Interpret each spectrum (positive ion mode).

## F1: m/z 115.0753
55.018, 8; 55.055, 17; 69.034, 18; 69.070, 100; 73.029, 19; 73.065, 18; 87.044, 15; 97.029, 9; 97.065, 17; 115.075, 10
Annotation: Likely formula C6H10O2 ([M+H]+, ion C6H11O2+). (p = 0.98). Retention time: 0.5 min.
Structure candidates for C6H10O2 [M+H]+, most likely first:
- 0.05 4-Methyl-2-pentenoic acid, CC(C)C=CC(=O)O
- 0.04 2-Hexenoic acid, CCCC=CC(=O)O
- 0.04 5-Hexanolide, CC1CCCC(=O)O1
- 0.87 not listed

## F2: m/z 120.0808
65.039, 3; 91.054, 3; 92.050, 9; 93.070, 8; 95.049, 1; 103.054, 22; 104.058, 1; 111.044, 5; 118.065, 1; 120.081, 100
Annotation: Main product ions: 103.054 C8H7+, 93.070 C7H9+, 92.050 C6H6N+. Composition C8H10N+; not identified further. (p = 1.00). Retention time: 0.5 min.

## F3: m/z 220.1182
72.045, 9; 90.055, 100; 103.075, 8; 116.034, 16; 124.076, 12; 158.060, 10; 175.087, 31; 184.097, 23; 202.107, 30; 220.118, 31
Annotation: Neutral losses: H2O (water) to 202.107, H4O2 (two waters) to 184.097. Putatively pantothenic acid (C9H17NO5, [M+H]+): CC(C)(CO)C(O)C(=O)NCCC(=O)O. Retention time: 0.5 min.

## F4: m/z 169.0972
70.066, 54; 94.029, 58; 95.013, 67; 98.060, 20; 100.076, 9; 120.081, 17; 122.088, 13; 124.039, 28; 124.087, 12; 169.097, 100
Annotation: Peaks explained: 124.039 C6H6NO2+, 100.076 C5H10NO+, 98.060 C5H8NO+, 95.013 C5H3O2+, 94.029 C5H4NO+, 70.066 C4H8N+. Likely formula C8H12N2O2 ([M+H]+, ion C8H13N2O2+). (p = 0.89). Retention time: 0.5 min.
Structure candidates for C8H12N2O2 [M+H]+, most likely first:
- 0.44 N-(3-aminopropyl)furan-2-carboxamide, NCCCNC(=O)c1ccco1
- 0.15 Cyclo(-Ala-Pro), CC1N=C(O)C2CCCN2C1=O
- 0.41 not listed

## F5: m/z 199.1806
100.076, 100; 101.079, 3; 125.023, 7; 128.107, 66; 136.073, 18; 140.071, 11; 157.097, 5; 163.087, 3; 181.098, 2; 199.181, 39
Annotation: Assigned ions: 128.107 C7H14NO+, 100.076 C5H10NO+. Likely formula C11H22N2O ([M+H]+, ion C11H23N2O+). (p = 0.92). Retention time: 0.6 min.
Structure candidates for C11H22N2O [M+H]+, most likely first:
- 0.14 N-(3-pyrrolidin-1-ylpropyl)butanamide, CCCC(=O)NCCCN1CCCC1
- 0.04 N-(3-morpholin-4-ylpropyl)cyclobutanamine, C1CC(NCCCN2CCOCC2)C1
- 0.04 N-(3-morpholin-4-ylpropyl)but-3-en-1-amine, C=CCCNCCCN1CCOCC1
- 0.78 not listed

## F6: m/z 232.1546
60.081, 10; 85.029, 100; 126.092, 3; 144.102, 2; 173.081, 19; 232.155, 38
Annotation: Neutral losses: C3H9N (trimethylamine) to 173.081. Marker ions: 85.029 acylcarnitine marker. [M]+ of CAR 4:0, C11H22NO4; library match, given at the level the spectrum supports. Retention time: 0.6 min.

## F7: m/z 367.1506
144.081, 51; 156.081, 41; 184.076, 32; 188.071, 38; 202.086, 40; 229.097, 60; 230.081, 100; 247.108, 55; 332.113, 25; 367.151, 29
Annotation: Peaks explained: 247.108 C13H15N2O3+, 230.081 C13H12NO3+, 229.097 C13H13N2O2+, 144.081 C10H10N+. Level 4: C17H22N2O7 | [M+H]+. Retention time: 0.6 min.

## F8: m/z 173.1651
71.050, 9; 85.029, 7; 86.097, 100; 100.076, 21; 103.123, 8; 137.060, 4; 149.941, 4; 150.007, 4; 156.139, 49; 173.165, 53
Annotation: Assigned ions: 156.139 C9H18NO+, 86.097 C5H12N+. Likely formula C9H20N2O ([M+H]+, ion C9H21N2O+). Likely class: Carboximidic acids and derivatives. (p = 0.97). Retention time: 0.6 min.

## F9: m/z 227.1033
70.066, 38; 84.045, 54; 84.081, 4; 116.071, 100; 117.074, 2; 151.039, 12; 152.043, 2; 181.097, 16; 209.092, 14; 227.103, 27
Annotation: Neutral formula C10H14N2O4 ([M+H]+); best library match PyroGlu-Pro, SMILES O=C1CCC(C(=O)N2CCCC2C(=O)O)N1. Retention time: 0.6 min.

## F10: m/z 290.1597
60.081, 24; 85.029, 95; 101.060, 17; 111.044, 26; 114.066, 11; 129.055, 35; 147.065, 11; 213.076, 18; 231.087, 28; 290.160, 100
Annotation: Main product ions: 231.087 C10H15O6+, 129.055 C6H9O3+, 111.044 C6H7O2+, 85.029 C4H5O2+. [M+H]+ of CAR 6:1;O2, C13H23NO6; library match, given at the level the spectrum supports. Retention time: 0.6 min.

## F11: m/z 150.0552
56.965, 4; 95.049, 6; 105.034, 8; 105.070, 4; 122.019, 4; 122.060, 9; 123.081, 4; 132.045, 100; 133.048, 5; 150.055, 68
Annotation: Fragment formulas: 132.045 C8H6NO+, 122.060 C7H8NO+, 105.034 C7H5O+, 95.049 C6H7O+. Composition C8H8NO2+; not identified further. (p = 1.00). Retention time: 0.6 min.

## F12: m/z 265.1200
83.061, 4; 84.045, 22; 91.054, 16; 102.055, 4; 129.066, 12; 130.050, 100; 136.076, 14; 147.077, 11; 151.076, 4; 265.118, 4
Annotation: Neutral losses: C5H7NO3 (pyroglutamic acid) to 136.076. Marker ions: 91.054 benzyl/tropylium. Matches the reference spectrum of Phenylacetylglutamine. Formula C13H16N2O4, ion [M+H]+, structure C(CC(N)=O)C(NC(=O)Cc1ccccc1)C(=O)O. Retention time: 0.6 min.

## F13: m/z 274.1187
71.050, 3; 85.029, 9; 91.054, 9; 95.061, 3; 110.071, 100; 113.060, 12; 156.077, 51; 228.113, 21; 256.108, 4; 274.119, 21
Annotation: Main product ions: 256.108 C14H14N3O2+, 228.113 C13H14N3O+, 156.077 C6H10N3O2+, 110.071 C5H8N3+, 95.061 C5H7N2+, 91.054 C7H7+. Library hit: O=C(Cc1ccccc1)NC(Cc1cnc[nH]1)C(=O)O; C14H15N3O3; [M+H]+. Retention time: 0.6 min.

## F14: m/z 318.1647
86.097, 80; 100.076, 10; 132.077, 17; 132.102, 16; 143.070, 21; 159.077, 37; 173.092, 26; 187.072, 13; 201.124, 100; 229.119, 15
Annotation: Main product ions: 201.124 C9H17N2O3+, 86.097 C5H12N+. Likely formula C13H23N3O6 ([M+H]+, ion C13H24N3O6+). (p = 0.92). Retention time: 0.7 min.

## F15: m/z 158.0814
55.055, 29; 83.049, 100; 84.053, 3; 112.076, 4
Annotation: Assigned ions: 112.076 C6H10NO+, 83.049 C5H7O+, 55.055 C4H7+. Composition C7H12NO3+; not identified further. (p = 1.00). Retention time: 0.7 min.

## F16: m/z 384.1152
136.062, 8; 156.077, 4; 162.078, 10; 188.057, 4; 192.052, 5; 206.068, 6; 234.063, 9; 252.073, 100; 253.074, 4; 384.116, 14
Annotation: Fragments: 234.063 C9H8N5O3+, 206.068 C8H8N5O2+, 162.078 C7H8N5+, 136.062 C5H6N5+. Level 2: S-N6-succinyladenosine | C14H17N5O8 | [M+H]+ | O=C(O)CC(Nc1ncnc2c1ncn2C1OC(CO)C(O)C1O)C(=O)O. Retention time: 0.7 min.

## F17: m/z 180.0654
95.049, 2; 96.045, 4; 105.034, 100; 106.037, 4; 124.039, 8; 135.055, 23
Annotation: Main product ions: 124.039 C6H6NO2+, 105.034 C7H5O+. Composition C9H10NO3+; not identified further. (p = 1.00). Retention time: 0.7 min.

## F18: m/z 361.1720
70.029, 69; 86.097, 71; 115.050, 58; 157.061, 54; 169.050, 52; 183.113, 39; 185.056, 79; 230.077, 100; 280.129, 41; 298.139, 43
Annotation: Main product ions: 230.077 C8H12N3O5+, 185.056 C7H9N2O4+, 86.097 C5H12N+, 70.029 C3H4NO+. Likely formula C14H24N4O7 ([M+H]+, ion C14H25N4O7+). (p = 0.98). Retention time: 0.7 min.

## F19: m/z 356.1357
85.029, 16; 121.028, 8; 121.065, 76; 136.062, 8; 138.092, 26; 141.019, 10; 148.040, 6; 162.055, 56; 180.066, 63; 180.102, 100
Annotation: Peaks explained: 180.102 C10H14NO2+, 121.065 C8H9O+. Likely formula C16H21NO8 ([M+H]+, ion C16H22NO8+). (p = 0.95). Retention time: 0.8 min.
Structure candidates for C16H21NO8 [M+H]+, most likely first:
- 0.21 CC(=O)NCCc1ccc(OC2OC(C(=O)O)C(O)C(O)C2O)cc1 (in silico)
- 0.79 not listed

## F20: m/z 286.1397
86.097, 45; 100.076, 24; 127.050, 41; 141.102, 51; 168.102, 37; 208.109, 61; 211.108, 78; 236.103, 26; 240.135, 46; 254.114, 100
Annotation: Fragment formulas: 254.114 C11H16N3O4+, 211.108 C10H15N2O3+, 208.109 C10H14N3O2+. Likely formula C12H19N3O5 ([M+H]+, ion C12H20N3O5+). (p = 0.91). Retention time: 0.8 min.

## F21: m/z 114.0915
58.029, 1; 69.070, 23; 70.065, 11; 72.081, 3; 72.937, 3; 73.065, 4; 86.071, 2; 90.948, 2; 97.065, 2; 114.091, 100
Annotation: Assigned ions: 73.065 C4H9O+, 70.065 C4H8N+, 69.070 C5H9+. Composition C6H12NO+; not identified further. (p = 1.00). Retention time: 0.8 min.

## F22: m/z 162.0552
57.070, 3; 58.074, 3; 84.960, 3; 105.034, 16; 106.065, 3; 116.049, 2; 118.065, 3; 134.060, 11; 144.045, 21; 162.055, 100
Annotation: Assigned ions: 144.045 C9H6NO+, 134.060 C8H8NO+, 118.065 C8H8N+, 116.049 C8H6N+, 106.065 C7H8N+, 105.034 C7H5O+. Composition C9H8NO2+; not identified further. (p = 0.99). Retention time: 0.8 min.

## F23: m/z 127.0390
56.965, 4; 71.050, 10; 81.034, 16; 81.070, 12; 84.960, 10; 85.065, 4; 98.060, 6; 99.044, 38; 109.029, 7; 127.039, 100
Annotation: Assigned ions: 99.044 C5H7O2+, 81.034 C5H5O+. Composition C6H7O3+; not identified further. (p = 1.00). Retention time: 0.8 min.

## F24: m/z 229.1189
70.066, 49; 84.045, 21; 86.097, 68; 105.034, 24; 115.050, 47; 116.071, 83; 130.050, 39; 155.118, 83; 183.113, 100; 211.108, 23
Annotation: Fragments: 183.113 C9H15N2O2+, 155.118 C8H15N2O+, 116.071 C5H10NO2+, 86.097 C5H12N+. Composition C10H17N2O4+; not identified further. Likely class: Carboxylic acids and derivatives. (p = 1.00). Retention time: 0.8 min.

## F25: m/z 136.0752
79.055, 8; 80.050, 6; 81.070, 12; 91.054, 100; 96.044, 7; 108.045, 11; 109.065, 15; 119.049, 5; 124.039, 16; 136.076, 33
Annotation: Fragments: 109.065 C7H9O+, 108.045 C6H6NO+, 91.054 C7H7+, 81.070 C6H9+. Composition C8H10NO+; not identified further. (p = 1.00). Retention time: 0.8 min.

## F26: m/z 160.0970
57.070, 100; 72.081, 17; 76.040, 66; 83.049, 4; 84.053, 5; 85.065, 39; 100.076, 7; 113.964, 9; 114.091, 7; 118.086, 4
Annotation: Peaks explained: 76.040 C2H6NO2+, 57.070 C4H9+. Likely formula C7H13NO3 ([M+H]+, ion C7H14NO3+). (p = 0.99). Retention time: 0.9 min.
Structure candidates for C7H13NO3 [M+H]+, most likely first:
- 0.18 Gly-C5:0, CCCCC(=O)NCC(=O)O
- 0.08 Isovalerylglycine, CC(C)CC(=O)NCC(=O)O
- 0.74 not listed

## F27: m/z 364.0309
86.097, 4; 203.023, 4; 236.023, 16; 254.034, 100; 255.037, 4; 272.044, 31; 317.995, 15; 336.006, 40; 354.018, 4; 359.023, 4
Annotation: Not annotated. Retention time: 0.9 min.

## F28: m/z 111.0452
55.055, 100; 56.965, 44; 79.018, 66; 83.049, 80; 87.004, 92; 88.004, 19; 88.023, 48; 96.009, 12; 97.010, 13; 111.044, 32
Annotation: Main product ions: 83.049 C5H7O+, 79.018 C5H3O+, 55.055 C4H7+. Composition C6H7O2+; not identified further. (p = 0.92). Retention time: 0.9 min.

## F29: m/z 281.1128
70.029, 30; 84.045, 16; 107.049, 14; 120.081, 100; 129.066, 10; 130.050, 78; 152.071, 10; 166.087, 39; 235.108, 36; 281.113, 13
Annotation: Peaks explained: 235.108 C12H15N2O3+, 166.087 C9H12NO2+, 130.050 C5H8NO3+, 120.081 C8H10N+, 84.045 C4H6NO+, 70.029 C3H4NO+. Likely formula C13H16N2O5 ([M+H]+, ion C13H17N2O5+). (p = 0.97). Retention time: 0.9 min.
Structure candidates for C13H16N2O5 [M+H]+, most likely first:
- 0.10 3-hydroxyphenylacetoylglutamine, NC(=O)CCC(NC(=O)Cc1cccc(O)c1)C(=O)O
- 0.06 NC(=O)CCC(NC(=O)Cc1ccc(O)cc1)C(=O)O (in silico)
- 0.84 not listed

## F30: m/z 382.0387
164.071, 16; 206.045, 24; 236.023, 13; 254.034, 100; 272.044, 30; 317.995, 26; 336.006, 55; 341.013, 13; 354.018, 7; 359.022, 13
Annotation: Unknown. Retention time: 0.9 min.

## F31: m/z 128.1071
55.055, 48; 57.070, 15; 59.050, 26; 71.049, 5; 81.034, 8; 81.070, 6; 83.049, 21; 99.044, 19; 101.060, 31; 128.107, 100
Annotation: Fragments: 83.049 C5H7O+, 81.070 C6H9+, 71.049 C4H7O+, 59.050 C3H7O+, 57.070 C4H9+, 55.055 C4H7+. Composition C7H14NO+; not identified further. (p = 0.99). Retention time: 1.0 min.

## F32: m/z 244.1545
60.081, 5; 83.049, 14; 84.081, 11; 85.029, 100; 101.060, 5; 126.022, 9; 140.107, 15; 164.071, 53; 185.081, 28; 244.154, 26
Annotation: Peaks explained: 164.071 C9H10NO2+, 85.029 C4H5O2+. acylcarnitine; CAR 5:1; C12H21NO4; [M+H]+. The chain is known only by its carbons and double bonds. Retention time: 1.0 min.

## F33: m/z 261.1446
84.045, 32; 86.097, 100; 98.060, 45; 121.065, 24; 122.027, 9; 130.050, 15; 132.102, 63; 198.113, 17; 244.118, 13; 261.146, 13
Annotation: Main product ions: 198.113 C10H16NO3+, 132.102 C6H14NO2+, 86.097 C5H12N+, 84.045 C4H6NO+. Formula C11H20N2O5, ion [M+H]+. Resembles gamma-Glutamylleucine (CC(C)CC(NC(=O)CCC(N)C(=O)O)C(=O)O) but not peak for peak; possibly an isomer. Retention time: 1.0 min.

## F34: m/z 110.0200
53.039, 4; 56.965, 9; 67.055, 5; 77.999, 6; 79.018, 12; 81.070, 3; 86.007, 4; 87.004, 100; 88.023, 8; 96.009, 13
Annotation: Unassigned. Retention time: 1.0 min.

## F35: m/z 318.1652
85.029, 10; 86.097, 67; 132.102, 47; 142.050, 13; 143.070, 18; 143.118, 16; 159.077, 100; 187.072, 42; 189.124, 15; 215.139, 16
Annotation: Fragments: 159.077 C6H11N2O3+, 132.102 C6H14NO2+, 86.097 C5H12N+. Likely formula C13H23N3O6 ([M+H]+, ion C13H24N3O6+). (p = 0.94). Retention time: 1.1 min.

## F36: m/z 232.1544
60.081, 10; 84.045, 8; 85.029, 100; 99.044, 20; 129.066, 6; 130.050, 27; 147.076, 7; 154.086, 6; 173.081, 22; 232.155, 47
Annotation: Fragment formulas: 173.081 C8H13O4+, 130.050 C5H8NO3+, 99.044 C5H7O2+, 85.029 C4H5O2+. Fragments are those of a acylcarnitine. Mass fits CAR 4:0, C11H21NO4, as [M+H]+. Retention time: 1.1 min.

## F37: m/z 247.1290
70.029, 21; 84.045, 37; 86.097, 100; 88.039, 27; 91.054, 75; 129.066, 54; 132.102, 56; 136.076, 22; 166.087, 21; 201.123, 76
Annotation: Fragments: 201.123 C9H17N2O3+, 86.097 C5H12N+. Likely formula C10H18N2O5 ([M+H]+, ion C10H19N2O5+). (p = 0.99). Retention time: 1.1 min.
Structure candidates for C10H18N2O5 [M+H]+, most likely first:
- 0.07 Asp-Ile, CCC(C)C(NC(=O)C(N)CC(=O)O)C(=O)O
- 0.03 beta-Asp-Ile, CCC(C)C(NC(=O)CC(N)C(=O)O)C(=O)O
- 0.03 beta-Aspartylleucine, CC(C)CC(NC(=O)CC(N)C(=O)O)C(=O)O
- 0.87 not listed

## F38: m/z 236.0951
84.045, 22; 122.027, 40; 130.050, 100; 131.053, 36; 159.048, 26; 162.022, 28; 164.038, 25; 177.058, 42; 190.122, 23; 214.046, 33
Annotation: Fragment formulas: 177.058 C7H13O3S+, 130.050 C5H8NO3+, 122.027 C3H8NO2S+. Likely formula C9H17NO4S ([M+H]+, ion C9H18NO4S+). Likely class: Carboxylic acids and derivatives. (p = 0.95). Retention time: 1.1 min.
Structure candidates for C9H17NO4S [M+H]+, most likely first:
- 0.12 2-acetamido-3-(4-hydroxybutan-2-ylsulfanyl)propanoic acid, CC(=O)NC(CSC(C)CCO)C(=O)O
- 0.05 CC(=O)NC(CSCC(C)CO)C(=O)O
- 0.83 not listed

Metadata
Source: Homo sapiens
MS platform: Q Exactive
Study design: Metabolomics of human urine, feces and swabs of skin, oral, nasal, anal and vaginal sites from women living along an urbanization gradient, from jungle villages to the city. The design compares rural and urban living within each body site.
Sample: method: C18 positive ESI, Q Exactive; material: urine; extract: methanol; clinical group: healthy
Study: Amerindians UrbanizationGradient
